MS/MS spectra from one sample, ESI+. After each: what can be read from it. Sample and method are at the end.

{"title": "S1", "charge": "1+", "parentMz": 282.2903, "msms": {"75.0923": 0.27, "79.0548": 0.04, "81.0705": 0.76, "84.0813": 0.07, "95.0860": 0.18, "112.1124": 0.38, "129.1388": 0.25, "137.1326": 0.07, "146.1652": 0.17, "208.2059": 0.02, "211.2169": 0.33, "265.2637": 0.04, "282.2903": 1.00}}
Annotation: Ion C17H36N3+, likely [M+H]+ of C17H35N3; structure open. Observed at 7.9 min.
Annotated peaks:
75.0923 = C3H11N2+
79.0548 = C6H7+
81.0705 = C6H9+
84.0813 = C5H10N+
95.0860 = C7H11+
112.1124 = C7H14N+
129.1388 = C7H17N2+
137.1326 = C10H17+
146.1652 = C7H20N3+
211.2169 = C13H27N2+ (loss of C4H9N)
265.2637 = C17H33N2+ (loss of NH3)
282.2903 = precursor
Possible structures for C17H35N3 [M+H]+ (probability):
CC(C)=CCCC(C)=CCNCCCNCCCCN (in silico) (8%)
CC(C)=CCCC(C)=CCNCCCCNCCCN (in silico) (6%)
something else (86%)

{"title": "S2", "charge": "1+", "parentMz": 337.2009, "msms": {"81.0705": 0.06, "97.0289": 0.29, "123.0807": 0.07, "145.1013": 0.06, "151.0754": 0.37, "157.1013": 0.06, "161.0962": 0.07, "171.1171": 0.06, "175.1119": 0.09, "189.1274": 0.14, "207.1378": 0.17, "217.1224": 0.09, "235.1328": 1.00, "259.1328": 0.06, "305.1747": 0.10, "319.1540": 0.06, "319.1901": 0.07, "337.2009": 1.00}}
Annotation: Ion formula C19H29O5+; adduct and structure open. Observed at 7.9 min.
Annotated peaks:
81.0705 = C6H9+
97.0289 = C5H5O2+
123.0807 = C8H11O+
151.0754 = C9H11O2+
157.1013 = C12H13+
161.0962 = C11H13O+
171.1171 = C13H15+
175.1119 = C12H15O+
189.1274 = C13H17O+
207.1378 = C13H19O2+
217.1224 = C14H17O2+
235.1328 = C14H19O3+
259.1328 = C16H19O3+ (loss of C3H10O2)
337.2009 = precursor

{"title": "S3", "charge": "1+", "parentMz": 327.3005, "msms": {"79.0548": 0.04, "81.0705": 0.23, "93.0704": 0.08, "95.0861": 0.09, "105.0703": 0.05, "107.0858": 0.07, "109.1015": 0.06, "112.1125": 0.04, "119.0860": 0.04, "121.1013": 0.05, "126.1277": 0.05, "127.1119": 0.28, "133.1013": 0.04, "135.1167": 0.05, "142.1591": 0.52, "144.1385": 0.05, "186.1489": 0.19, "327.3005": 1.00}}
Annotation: Tentative composition C19H39N2O2+. Observed at 7.9 min.
Annotated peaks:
79.0548 = C6H7+
81.0705 = C6H9+
93.0704 = C7H9+
95.0861 = C7H11+
105.0703 = C8H9+
107.0858 = C8H11+
109.1015 = C8H13+
112.1125 = C7H14N+
119.0860 = C9H11+
121.1013 = C9H13+
126.1277 = C8H16N+
127.1119 = C8H15O+
133.1013 = C10H13+
135.1167 = C10H15+
142.1591 = C9H20N+
144.1385 = C8H18NO+
186.1489 = C10H20NO2+
327.3005 = precursor

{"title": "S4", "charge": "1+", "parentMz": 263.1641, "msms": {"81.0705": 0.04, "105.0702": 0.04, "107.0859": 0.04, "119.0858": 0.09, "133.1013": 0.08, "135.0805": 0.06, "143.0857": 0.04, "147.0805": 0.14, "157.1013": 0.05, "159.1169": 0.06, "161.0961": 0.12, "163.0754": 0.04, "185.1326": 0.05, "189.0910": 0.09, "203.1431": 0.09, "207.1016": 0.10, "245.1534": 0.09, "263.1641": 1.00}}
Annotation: Ion formula C16H23O3+; adduct and structure open. Observed at 7.9 min.
Annotated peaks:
81.0705 = C6H9+
105.0702 = C8H9+
107.0859 = C8H11+
119.0858 = C9H11+
133.1013 = C10H13+
135.0805 = C9H11O+
143.0857 = C11H11+
147.0805 = C10H11O+
157.1013 = C12H13+
159.1169 = C12H15+
161.0961 = C11H13O+
163.0754 = C10H11O2+
185.1326 = C14H17+ (loss of C2H6O3)
189.0910 = C12H13O2+ (loss of C4H10O)
203.1431 = C14H19O+ (loss of C2H4O2)
207.1016 = C12H15O3+ (loss of C4H8)
245.1534 = C16H21O2+ (loss of H2O)
263.1641 = precursor

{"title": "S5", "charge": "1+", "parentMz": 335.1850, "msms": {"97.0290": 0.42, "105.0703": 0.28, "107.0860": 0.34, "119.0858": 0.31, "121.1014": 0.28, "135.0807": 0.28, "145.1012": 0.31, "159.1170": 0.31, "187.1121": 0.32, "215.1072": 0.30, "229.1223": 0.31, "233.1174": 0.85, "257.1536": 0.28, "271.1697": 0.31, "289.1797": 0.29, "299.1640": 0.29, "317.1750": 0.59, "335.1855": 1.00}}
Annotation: Ion formula C19H27O5+; adduct and structure open. Observed at 8.0 min.
Annotated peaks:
97.0290 = C5H5O2+
105.0703 = C8H9+
107.0860 = C8H11+
119.0858 = C9H11+
121.1014 = C9H13+
135.0807 = C9H11O+
159.1170 = C12H15+
187.1121 = C13H15O+
215.1072 = C14H15O2+
229.1223 = C15H17O2+
233.1174 = C14H17O3+
257.1536 = C17H21O2+ (loss of C2H6O3)
271.1697 = C18H23O2+ (loss of CH2O2 + H2O)
317.1750 = C19H25O4+ (loss of H2O)
335.1855 = precursor

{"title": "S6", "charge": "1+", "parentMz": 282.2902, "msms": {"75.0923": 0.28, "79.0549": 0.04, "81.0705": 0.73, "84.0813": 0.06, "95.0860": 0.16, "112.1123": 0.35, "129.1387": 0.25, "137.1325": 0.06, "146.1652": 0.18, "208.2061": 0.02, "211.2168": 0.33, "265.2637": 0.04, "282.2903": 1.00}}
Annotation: Ion C17H36N3+, likely [M+H]+ of C17H35N3; structure open. Observed at 8.0 min.
Annotated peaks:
75.0923 = C3H11N2+
79.0549 = C6H7+
81.0705 = C6H9+
84.0813 = C5H10N+
95.0860 = C7H11+
112.1123 = C7H14N+
129.1387 = C7H17N2+
137.1325 = C10H17+
146.1652 = C7H20N3+
211.2168 = C13H27N2+ (loss of C4H9N)
265.2637 = C17H33N2+ (loss of NH3)
282.2903 = precursor
Possible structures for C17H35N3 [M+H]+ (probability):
CC(C)=CCCC(C)=CCNCCCNCCCCN (in silico) (8%)
CC(C)=CCCC(C)=CCNCCCCNCCCN (in silico) (6%)
something else (86%)

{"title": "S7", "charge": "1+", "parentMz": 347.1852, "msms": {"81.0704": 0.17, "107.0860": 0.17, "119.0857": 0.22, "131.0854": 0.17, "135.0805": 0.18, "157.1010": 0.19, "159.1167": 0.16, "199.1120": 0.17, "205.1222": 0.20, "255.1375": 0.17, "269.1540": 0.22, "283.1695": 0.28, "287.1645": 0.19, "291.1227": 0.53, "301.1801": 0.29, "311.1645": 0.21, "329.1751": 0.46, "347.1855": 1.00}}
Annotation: Ion formula C20H27O5+; adduct and structure open. Observed at 8.0 min.
Annotated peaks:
81.0704 = C6H9+
107.0860 = C8H11+
119.0857 = C9H11+
131.0854 = C10H11+
135.0805 = C9H11O+
157.1010 = C12H13+
159.1167 = C12H15+
199.1120 = C14H15O+
205.1222 = C13H17O2+
269.1540 = C18H21O2+ (loss of C2H6O3)
283.1695 = C19H23O2+ (loss of CH2O2 + H2O)
287.1645 = C18H23O3+ (loss of C2H4O2)
291.1227 = C16H19O5+ (loss of C4H8)
301.1801 = C19H25O3+ (loss of CH2O2)
311.1645 = C20H23O3+ (loss of 2 H2O)
329.1751 = C20H25O4+ (loss of H2O)
347.1855 = precursor

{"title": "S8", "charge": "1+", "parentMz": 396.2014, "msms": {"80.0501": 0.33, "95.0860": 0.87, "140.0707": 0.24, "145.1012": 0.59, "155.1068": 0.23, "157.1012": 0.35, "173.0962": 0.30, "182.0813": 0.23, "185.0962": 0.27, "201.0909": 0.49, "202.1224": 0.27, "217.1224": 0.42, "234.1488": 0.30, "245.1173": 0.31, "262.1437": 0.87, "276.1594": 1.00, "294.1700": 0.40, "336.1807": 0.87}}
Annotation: Ion formula C20H30NO7+; adduct and structure open. Observed at 8.0 min.
Annotated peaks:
80.0501 = C5H6N+
95.0860 = C7H11+
140.0707 = C7H10NO2+
155.1068 = C9H15O2+
157.1012 = C12H13+
173.0962 = C12H13O+
182.0813 = C9H12NO3+
185.0962 = C13H13O+
201.0909 = C13H13O2+
202.1224 = C13H16NO+
217.1224 = C14H17O2+
234.1488 = C14H20NO2+
245.1173 = C15H17O3+
262.1437 = C15H20NO3+
276.1594 = C16H22NO3+
294.1700 = C16H24NO4+
336.1807 = C18H26NO5+ (loss of C2H4O2)

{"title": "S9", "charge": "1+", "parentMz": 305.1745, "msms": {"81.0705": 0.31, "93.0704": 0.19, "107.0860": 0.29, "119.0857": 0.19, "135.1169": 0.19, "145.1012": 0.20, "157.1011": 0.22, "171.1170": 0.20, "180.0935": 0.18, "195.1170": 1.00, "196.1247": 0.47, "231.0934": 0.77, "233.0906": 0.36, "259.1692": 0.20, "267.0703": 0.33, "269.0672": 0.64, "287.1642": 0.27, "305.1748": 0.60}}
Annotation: Ion formula C18H25O4+; adduct and structure open. Observed at 8.1 min.
Annotated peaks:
81.0705 = C6H9+
93.0704 = C7H9+
107.0860 = C8H11+
119.0857 = C9H11+
135.1169 = C10H15+
157.1011 = C12H13+
171.1170 = C13H15+
195.1170 = C15H15+
196.1247 = C15H16+•
259.1692 = C17H23O2+ (loss of CH2O2)
287.1642 = C18H23O3+ (loss of H2O)
305.1748 = precursor

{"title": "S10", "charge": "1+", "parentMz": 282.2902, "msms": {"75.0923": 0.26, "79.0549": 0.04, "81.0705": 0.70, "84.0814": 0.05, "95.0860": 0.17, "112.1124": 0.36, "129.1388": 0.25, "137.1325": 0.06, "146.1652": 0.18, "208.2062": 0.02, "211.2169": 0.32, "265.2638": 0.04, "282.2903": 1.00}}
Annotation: Ion C17H36N3+, likely [M+H]+ of C17H35N3; structure open. Observed at 8.1 min.
Annotated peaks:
75.0923 = C3H11N2+
79.0549 = C6H7+
81.0705 = C6H9+
84.0814 = C5H10N+
95.0860 = C7H11+
112.1124 = C7H14N+
129.1388 = C7H17N2+
137.1325 = C10H17+
146.1652 = C7H20N3+
211.2169 = C13H27N2+ (loss of C4H9N)
265.2638 = C17H33N2+ (loss of NH3)
282.2903 = precursor
Possible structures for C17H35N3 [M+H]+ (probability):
CC(C)=CCCC(C)=CCNCCCNCCCCN (in silico) (8%)
CC(C)=CCCC(C)=CCNCCCCNCCCN (in silico) (6%)
something else (86%)

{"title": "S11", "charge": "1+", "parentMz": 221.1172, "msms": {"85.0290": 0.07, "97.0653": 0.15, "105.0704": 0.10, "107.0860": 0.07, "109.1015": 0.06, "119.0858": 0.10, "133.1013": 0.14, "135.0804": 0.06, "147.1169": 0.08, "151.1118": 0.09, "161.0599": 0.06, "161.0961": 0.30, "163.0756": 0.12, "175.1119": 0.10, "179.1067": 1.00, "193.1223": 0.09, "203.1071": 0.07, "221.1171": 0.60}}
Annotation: Ion formula C13H17O3+; adduct and structure open. Observed at 8.1 min.
Annotated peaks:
85.0290 = C4H5O2+
97.0653 = C6H9O+
105.0704 = C8H9+
107.0860 = C8H11+
109.1015 = C8H13+
119.0858 = C9H11+
133.1013 = C10H13+ (loss of C3H4O3)
135.0804 = C9H11O+ (loss of C4H6O2)
147.1169 = C11H15+ (loss of C2H2O3)
151.1118 = C10H15O+ (loss of C3H2O2)
161.0599 = C10H9O2+ (loss of C3H8O)
161.0961 = C11H13O+ (loss of C2H4O2)
163.0756 = C10H11O2+ (loss of C3H6O)
175.1119 = C12H15O+ (loss of CH2O2)
179.1067 = C11H15O2+ (loss of C2H2O)
193.1223 = C12H17O2+ (loss of CO)
203.1071 = C13H15O2+ (loss of H2O)
221.1171 = precursor

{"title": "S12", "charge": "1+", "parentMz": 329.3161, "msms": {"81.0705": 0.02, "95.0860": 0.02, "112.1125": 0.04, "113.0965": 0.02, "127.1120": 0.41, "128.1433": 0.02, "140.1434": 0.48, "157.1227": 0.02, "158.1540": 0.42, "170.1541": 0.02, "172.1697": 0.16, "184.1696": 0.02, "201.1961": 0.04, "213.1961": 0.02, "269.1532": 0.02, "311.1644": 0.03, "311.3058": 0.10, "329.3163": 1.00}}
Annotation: Ion C19H41N2O2+, likely [M+H]+ of C19H40N2O2; structure open. Observed at 8.1 min.
Annotated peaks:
81.0705 = C6H9+
112.1125 = C7H14N+
127.1120 = C8H15O+
128.1433 = C8H18N+
140.1434 = C9H18N+
157.1227 = C9H17O2+
158.1540 = C9H20NO+
170.1541 = C10H20NO+
172.1697 = C10H22NO+
201.1961 = C11H25N2O+
213.1961 = C12H25N2O+
311.3058 = C19H39N2O+ (loss of H2O)
329.3163 = precursor

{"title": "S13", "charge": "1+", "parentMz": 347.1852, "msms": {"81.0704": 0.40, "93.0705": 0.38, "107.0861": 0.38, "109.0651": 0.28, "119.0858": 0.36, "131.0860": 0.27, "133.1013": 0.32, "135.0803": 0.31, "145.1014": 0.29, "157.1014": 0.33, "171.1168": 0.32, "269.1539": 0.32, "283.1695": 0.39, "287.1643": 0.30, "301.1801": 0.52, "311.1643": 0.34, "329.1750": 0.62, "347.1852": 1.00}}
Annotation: Ion formula C20H27O5+; adduct and structure open. Observed at 8.1 min.
Annotated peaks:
81.0704 = C6H9+
93.0705 = C7H9+
107.0861 = C8H11+
109.0651 = C7H9O+
119.0858 = C9H11+
131.0860 = C10H11+
133.1013 = C10H13+
135.0803 = C9H11O+
157.1014 = C12H13+
171.1168 = C13H15+
269.1539 = C18H21O2+ (loss of C2H6O3)
283.1695 = C19H23O2+ (loss of CH2O2 + H2O)
287.1643 = C18H23O3+ (loss of C2H4O2)
301.1801 = C19H25O3+ (loss of CH2O2)
311.1643 = C20H23O3+ (loss of 2 H2O)
329.1750 = C20H25O4+ (loss of H2O)
347.1852 = precursor

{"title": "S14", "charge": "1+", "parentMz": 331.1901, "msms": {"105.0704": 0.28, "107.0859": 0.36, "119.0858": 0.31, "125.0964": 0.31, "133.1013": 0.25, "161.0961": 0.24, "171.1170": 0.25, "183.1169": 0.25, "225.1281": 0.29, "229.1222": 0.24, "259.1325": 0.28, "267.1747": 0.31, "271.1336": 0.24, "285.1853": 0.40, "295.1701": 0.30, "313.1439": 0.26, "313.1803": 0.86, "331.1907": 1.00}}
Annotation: Ion formula C20H27O4+; adduct and structure open. Observed at 8.1 min.
Annotated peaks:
105.0704 = C8H9+
107.0859 = C8H11+
119.0858 = C9H11+
125.0964 = C8H13O+
133.1013 = C10H13+
161.0961 = C11H13O+
171.1170 = C13H15+
183.1169 = C14H15+
225.1281 = C16H17O+
229.1222 = C15H17O2+
267.1747 = C19H23O+ (loss of CH2O2 + H2O)
271.1336 = C17H19O3+ (loss of C3H8O)
285.1853 = C19H25O2+ (loss of CH2O2)
295.1701 = C20H23O2+ (loss of 2 H2O)
313.1803 = C20H25O3+ (loss of H2O)
331.1907 = precursor

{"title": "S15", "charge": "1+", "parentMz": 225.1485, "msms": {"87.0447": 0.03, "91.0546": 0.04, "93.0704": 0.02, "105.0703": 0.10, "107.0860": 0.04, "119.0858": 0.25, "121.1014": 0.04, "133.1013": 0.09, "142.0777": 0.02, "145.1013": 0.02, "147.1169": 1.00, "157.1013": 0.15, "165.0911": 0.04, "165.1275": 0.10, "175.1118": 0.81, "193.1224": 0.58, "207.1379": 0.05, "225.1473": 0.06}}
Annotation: Ion C13H21O3+, likely [M+H]+ of C13H20O3; structure open. Observed at 8.1 min.
Annotated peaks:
105.0703 = C8H9+
107.0860 = C8H11+
119.0858 = C9H11+
133.1013 = C10H13+ (loss of C3H8O3)
147.1169 = C11H15+ (loss of C2H6O3)
157.1013 = C12H13+ (loss of CH8O3)
165.1275 = C11H17O+ (loss of C2H4O2)
175.1118 = C12H15O+ (loss of CH6O2)
193.1224 = C12H17O2+ (loss of CH4O)
207.1379 = C13H19O2+ (loss of H2O)
225.1473 = precursor
Possible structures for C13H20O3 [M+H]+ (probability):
Methyl jasmonate, CCC=CCC1C(=O)CCC1CC(=O)OC (12%)
methyl 7-(5-oxocyclopenten-1-yl)heptanoate, COC(=O)CCCCCCC1=CCCC1=O (7%)
something else (81%)

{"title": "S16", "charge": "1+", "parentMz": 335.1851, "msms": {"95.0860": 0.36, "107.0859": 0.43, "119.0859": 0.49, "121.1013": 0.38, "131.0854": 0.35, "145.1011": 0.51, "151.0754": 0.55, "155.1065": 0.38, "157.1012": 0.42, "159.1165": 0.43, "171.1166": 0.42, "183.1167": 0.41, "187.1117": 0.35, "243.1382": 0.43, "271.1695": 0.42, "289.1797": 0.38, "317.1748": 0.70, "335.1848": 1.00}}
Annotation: Ion formula C19H27O5+; adduct and structure open. Observed at 8.2 min.
Annotated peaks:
95.0860 = C7H11+
107.0859 = C8H11+
119.0859 = C9H11+
121.1013 = C9H13+
131.0854 = C10H11+
151.0754 = C9H11O2+
155.1065 = C9H15O2+
157.1012 = C12H13+
159.1165 = C12H15+
171.1166 = C13H15+
183.1167 = C14H15+
187.1117 = C13H15O+
243.1382 = C16H19O2+ (loss of C3H8O3)
271.1695 = C18H23O2+ (loss of CH2O2 + H2O)
317.1748 = C19H25O4+ (loss of H2O)
335.1848 = precursor

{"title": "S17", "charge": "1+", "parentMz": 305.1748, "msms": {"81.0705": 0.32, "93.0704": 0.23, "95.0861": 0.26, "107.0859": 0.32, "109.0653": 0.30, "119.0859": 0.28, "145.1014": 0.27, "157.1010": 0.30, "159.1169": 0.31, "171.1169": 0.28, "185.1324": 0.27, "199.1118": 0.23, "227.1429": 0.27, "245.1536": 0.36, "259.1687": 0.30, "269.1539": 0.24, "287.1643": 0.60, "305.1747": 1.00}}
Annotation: Ion formula C18H25O4+; adduct and structure open. Observed at 8.2 min.
Annotated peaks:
81.0705 = C6H9+
93.0704 = C7H9+
95.0861 = C7H11+
107.0859 = C8H11+
109.0653 = C7H9O+
119.0859 = C9H11+
157.1010 = C12H13+
159.1169 = C12H15+
171.1169 = C13H15+
185.1324 = C14H17+
199.1118 = C14H15O+
227.1429 = C16H19O+ (loss of C2H6O3)
245.1536 = C16H21O2+ (loss of C2H4O2)
269.1539 = C18H21O2+ (loss of 2 H2O)
287.1643 = C18H23O3+ (loss of H2O)
305.1747 = precursor

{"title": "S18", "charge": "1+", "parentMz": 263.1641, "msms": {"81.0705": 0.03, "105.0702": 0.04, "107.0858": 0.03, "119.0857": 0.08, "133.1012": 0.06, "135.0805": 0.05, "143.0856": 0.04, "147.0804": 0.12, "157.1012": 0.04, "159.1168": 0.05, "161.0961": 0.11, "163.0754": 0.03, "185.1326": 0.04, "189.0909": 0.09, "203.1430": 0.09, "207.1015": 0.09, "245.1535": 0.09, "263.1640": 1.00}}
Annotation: Ion formula C16H23O3+; adduct and structure open. Observed at 8.2 min.
Annotated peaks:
81.0705 = C6H9+
105.0702 = C8H9+
107.0858 = C8H11+
119.0857 = C9H11+
133.1012 = C10H13+
135.0805 = C9H11O+
143.0856 = C11H11+
147.0804 = C10H11O+
157.1012 = C12H13+
159.1168 = C12H15+
161.0961 = C11H13O+
163.0754 = C10H11O2+
185.1326 = C14H17+ (loss of C2H6O3)
189.0909 = C12H13O2+ (loss of C4H10O)
203.1430 = C14H19O+ (loss of C2H4O2)
207.1015 = C12H15O3+ (loss of C4H8)
245.1535 = C16H21O2+ (loss of H2O)
263.1640 = precursor

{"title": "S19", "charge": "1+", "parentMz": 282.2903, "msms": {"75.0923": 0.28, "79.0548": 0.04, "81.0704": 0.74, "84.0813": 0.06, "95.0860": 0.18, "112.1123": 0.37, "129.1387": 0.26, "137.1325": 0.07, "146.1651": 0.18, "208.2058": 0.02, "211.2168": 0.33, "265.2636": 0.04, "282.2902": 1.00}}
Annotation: Ion C17H36N3+, likely [M+H]+ of C17H35N3; structure open. Observed at 8.2 min.
Annotated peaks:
75.0923 = C3H11N2+
79.0548 = C6H7+
81.0704 = C6H9+
84.0813 = C5H10N+
95.0860 = C7H11+
112.1123 = C7H14N+
129.1387 = C7H17N2+
137.1325 = C10H17+
146.1651 = C7H20N3+
211.2168 = C13H27N2+ (loss of C4H9N)
282.2902 = precursor
Possible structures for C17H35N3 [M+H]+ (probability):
CC(C)=CCCC(C)=CCNCCCNCCCCN (in silico) (8%)
CC(C)=CCCC(C)=CCNCCCCNCCCN (in silico) (6%)
something else (86%)

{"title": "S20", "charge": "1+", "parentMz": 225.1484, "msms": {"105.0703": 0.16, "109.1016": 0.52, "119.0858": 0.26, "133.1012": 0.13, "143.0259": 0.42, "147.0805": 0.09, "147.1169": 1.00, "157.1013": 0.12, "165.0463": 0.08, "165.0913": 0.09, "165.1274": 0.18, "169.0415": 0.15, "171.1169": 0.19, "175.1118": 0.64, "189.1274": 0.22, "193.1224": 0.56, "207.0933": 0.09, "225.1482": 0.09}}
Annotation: Ion formula C13H21O3+; adduct and structure open. Observed at 8.2 min.
Annotated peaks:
105.0703 = C8H9+
109.1016 = C8H13+
119.0858 = C9H11+
133.1012 = C10H13+ (loss of C3H8O3)
147.0805 = C10H11O+ (loss of C3H10O2)
147.1169 = C11H15+ (loss of C2H6O3)
157.1013 = C12H13+ (loss of CH8O3)
165.0913 = C10H13O2+ (loss of C3H8O)
165.1274 = C11H17O+ (loss of C2H4O2)
171.1169 = C13H15+ (loss of 3 H2O)
175.1118 = C12H15O+ (loss of CH6O2)
189.1274 = C13H17O+ (loss of 2 H2O)
193.1224 = C12H17O2+ (loss of CH4O)
225.1482 = precursor

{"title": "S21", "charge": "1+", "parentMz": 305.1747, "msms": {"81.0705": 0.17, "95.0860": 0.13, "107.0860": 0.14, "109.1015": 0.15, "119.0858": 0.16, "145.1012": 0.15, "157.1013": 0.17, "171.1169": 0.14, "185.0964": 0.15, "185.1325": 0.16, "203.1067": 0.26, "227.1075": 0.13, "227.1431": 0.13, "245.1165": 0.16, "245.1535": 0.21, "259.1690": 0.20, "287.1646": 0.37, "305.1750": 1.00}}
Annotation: Ion formula C18H25O4+; adduct and structure open. Observed at 8.3 min.
Annotated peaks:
81.0705 = C6H9+
95.0860 = C7H11+
107.0860 = C8H11+
109.1015 = C8H13+
119.0858 = C9H11+
157.1013 = C12H13+
171.1169 = C13H15+
185.0964 = C13H13O+
185.1325 = C14H17+
203.1067 = C13H15O2+
227.1075 = C15H15O2+ (loss of C3H10O2)
227.1431 = C16H19O+ (loss of C2H6O3)
245.1535 = C16H21O2+ (loss of C2H4O2)
287.1646 = C18H23O3+ (loss of H2O)
305.1750 = precursor

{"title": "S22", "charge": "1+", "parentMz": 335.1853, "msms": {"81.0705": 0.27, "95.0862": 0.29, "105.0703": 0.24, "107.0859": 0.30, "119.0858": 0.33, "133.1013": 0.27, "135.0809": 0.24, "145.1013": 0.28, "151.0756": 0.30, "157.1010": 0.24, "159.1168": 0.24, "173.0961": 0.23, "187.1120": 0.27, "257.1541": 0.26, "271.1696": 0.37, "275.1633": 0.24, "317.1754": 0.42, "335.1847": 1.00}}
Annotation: Ion formula C19H27O5+; adduct and structure open. Observed at 8.3 min.
Annotated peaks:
81.0705 = C6H9+
95.0862 = C7H11+
105.0703 = C8H9+
107.0859 = C8H11+
119.0858 = C9H11+
133.1013 = C10H13+
135.0809 = C9H11O+
151.0756 = C9H11O2+
157.1010 = C12H13+
159.1168 = C12H15+
173.0961 = C12H13O+
187.1120 = C13H15O+
257.1541 = C17H21O2+ (loss of C2H6O3)
271.1696 = C18H23O2+ (loss of CH2O2 + H2O)
317.1754 = C19H25O4+ (loss of H2O)
335.1847 = precursor

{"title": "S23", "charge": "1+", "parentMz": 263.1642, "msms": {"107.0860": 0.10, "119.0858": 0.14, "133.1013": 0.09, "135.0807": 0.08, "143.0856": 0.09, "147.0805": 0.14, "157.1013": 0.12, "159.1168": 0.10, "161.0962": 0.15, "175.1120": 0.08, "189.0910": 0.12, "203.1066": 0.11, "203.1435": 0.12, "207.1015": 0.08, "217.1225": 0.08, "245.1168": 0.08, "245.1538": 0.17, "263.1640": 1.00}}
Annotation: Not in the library, but it fragments like Damsin (C=C1C(=O)OC2C1CCC(C)C1CCC(=O)C12C) offset by +14.0157 = +CH2. 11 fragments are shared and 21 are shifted. Likely C16H22O3, observed as [M+H]+. The scaffold is a hypothesis. Observed at 8.3 min.
Annotated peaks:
107.0860 = C8H11+
119.0858 = C9H11+
133.1013 = C10H13+
135.0807 = C9H11O+
143.0856 = C11H11+
147.0805 = C10H11O+
157.1013 = C12H13+
159.1168 = C12H15+
161.0962 = C11H13O+
175.1120 = C12H15O+ (loss of C4H8O2)
189.0910 = C12H13O2+ (loss of C4H10O)
203.1066 = C13H15O2+ (loss of C3H8O)
203.1435 = C14H19O+ (loss of C2H4O2)
245.1538 = C16H21O2+ (loss of H2O)
263.1640 = precursor

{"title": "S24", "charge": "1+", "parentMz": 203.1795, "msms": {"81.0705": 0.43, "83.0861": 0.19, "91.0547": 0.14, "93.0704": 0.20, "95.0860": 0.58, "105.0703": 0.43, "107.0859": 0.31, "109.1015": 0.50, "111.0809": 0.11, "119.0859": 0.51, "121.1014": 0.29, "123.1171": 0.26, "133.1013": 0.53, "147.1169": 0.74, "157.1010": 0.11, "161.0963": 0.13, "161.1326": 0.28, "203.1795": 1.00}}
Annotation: Ion formula C15H23+; adduct and structure open. Observed at 8.3 min.
Annotated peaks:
81.0705 = C6H9+
83.0861 = C6H11+
91.0547 = C7H7+
93.0704 = C7H9+
95.0860 = C7H11+
105.0703 = C8H9+ (loss of C7H14)
107.0859 = C8H11+ (loss of C7H12)
109.1015 = C8H13+ (loss of C7H10)
119.0859 = C9H11+ (loss of C6H12)
121.1014 = C9H13+ (loss of C6H10)
123.1171 = C9H15+ (loss of C6H8)
133.1013 = C10H13+ (loss of C5H10)
147.1169 = C11H15+ (loss of C4H8)
161.1326 = C12H17+ (loss of C3H6)
203.1795 = precursor

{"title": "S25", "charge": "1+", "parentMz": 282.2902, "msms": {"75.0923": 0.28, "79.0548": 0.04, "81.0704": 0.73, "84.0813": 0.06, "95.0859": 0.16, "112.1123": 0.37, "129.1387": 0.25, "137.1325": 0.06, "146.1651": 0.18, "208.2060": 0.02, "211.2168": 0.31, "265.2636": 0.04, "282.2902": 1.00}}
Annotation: Ion C17H36N3+, likely [M+H]+ of C17H35N3; structure open. Observed at 8.3 min.
Annotated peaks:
75.0923 = C3H11N2+
79.0548 = C6H7+
81.0704 = C6H9+
84.0813 = C5H10N+
95.0859 = C7H11+
112.1123 = C7H14N+
129.1387 = C7H17N2+
137.1325 = C10H17+
146.1651 = C7H20N3+
211.2168 = C13H27N2+ (loss of C4H9N)
282.2902 = precursor
Possible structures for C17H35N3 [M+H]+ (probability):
CC(C)=CCCC(C)=CCNCCCNCCCCN (in silico) (8%)
CC(C)=CCCC(C)=CCNCCCCNCCCN (in silico) (6%)
something else (86%)

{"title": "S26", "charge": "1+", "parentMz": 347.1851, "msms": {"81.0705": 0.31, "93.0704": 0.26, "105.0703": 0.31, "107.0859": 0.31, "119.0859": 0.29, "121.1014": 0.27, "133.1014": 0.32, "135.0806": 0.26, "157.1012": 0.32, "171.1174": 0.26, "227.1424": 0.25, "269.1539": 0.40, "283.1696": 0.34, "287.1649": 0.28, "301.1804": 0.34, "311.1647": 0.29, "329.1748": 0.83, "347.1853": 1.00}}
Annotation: Ion formula C20H27O5+; adduct and structure open. Observed at 8.3 min.
Annotated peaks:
81.0705 = C6H9+
93.0704 = C7H9+
105.0703 = C8H9+
107.0859 = C8H11+
119.0859 = C9H11+
121.1014 = C9H13+
133.1014 = C10H13+
135.0806 = C9H11O+
157.1012 = C12H13+
171.1174 = C13H15+
269.1539 = C18H21O2+ (loss of C2H6O3)
283.1696 = C19H23O2+ (loss of CH2O2 + H2O)
287.1649 = C18H23O3+ (loss of C2H4O2)
301.1804 = C19H25O3+ (loss of CH2O2)
311.1647 = C20H23O3+ (loss of 2 H2O)
329.1748 = C20H25O4+ (loss of H2O)
347.1853 = precursor

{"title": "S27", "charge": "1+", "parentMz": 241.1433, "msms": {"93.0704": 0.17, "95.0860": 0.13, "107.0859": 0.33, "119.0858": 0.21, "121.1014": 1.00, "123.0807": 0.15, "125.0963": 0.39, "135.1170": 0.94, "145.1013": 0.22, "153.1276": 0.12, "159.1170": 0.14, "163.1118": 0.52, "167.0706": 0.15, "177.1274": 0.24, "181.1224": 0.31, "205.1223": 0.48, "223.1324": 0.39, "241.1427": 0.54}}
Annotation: Ion C13H21O4+, likely [M+H]+ of C13H20O4; structure open. Observed at 8.3 min.
Annotated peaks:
93.0704 = C7H9+
95.0860 = C7H11+
107.0859 = C8H11+
119.0858 = C9H11+
121.1014 = C9H13+
123.0807 = C8H11O+
125.0963 = C8H13O+
135.1170 = C10H15+
153.1276 = C10H17O+ (loss of C3H4O3)
159.1170 = C12H15+ (loss of CH6O4)
163.1118 = C11H15O+ (loss of C2H6O3)
167.0706 = C9H11O3+ (loss of C4H10O)
177.1274 = C12H17O+ (loss of CH2O2 + H2O)
181.1224 = C11H17O2+ (loss of C2H4O2)
205.1223 = C13H17O2+ (loss of 2 H2O)
241.1427 = precursor

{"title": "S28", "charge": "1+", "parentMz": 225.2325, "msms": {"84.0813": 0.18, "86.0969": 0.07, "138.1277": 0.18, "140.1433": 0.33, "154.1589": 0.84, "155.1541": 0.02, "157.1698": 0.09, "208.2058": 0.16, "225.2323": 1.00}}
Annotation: Ion C14H29N2+, likely [M+H]+ of C14H28N2; structure open. Observed at 8.3 min.
Annotated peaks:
84.0813 = C5H10N+
86.0969 = C5H12N+
138.1277 = C9H16N+ (loss of C5H13N)
140.1433 = C9H18N+ (loss of C5H11N)
154.1589 = C10H20N+ (loss of C4H9N)
157.1698 = C9H21N2+ (loss of C5H8)
208.2058 = C14H26N+ (loss of NH3)
225.2323 = precursor

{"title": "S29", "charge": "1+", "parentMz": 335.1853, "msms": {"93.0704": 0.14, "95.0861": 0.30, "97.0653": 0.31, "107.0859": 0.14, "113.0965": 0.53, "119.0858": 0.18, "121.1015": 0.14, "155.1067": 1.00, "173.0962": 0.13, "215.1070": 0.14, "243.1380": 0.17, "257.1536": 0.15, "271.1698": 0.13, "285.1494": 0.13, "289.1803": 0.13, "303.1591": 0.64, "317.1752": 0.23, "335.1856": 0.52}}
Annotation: Ion formula C19H27O5+; adduct and structure open. Observed at 8.4 min.
Annotated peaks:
93.0704 = C7H9+
95.0861 = C7H11+
97.0653 = C6H9O+
107.0859 = C8H11+
113.0965 = C7H13O+
119.0858 = C9H11+
121.1015 = C9H13+
155.1067 = C9H15O2+
173.0962 = C12H13O+
215.1070 = C14H15O2+
243.1380 = C16H19O2+ (loss of C3H8O3)
257.1536 = C17H21O2+ (loss of C2H6O3)
271.1698 = C18H23O2+ (loss of CH2O2 + H2O)
285.1494 = C18H21O3+ (loss of CH6O2)
289.1803 = C18H25O3+ (loss of CH2O2)
303.1591 = C18H23O4+ (loss of CH4O)
317.1752 = C19H25O4+ (loss of H2O)
335.1856 = precursor

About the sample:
Source given for the study: environmental samples
Instrument: Q Exactive
Preparation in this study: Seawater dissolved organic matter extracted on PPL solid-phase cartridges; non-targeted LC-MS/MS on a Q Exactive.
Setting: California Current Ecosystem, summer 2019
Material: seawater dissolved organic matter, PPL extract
Extract: PPL solid-phase extraction
Data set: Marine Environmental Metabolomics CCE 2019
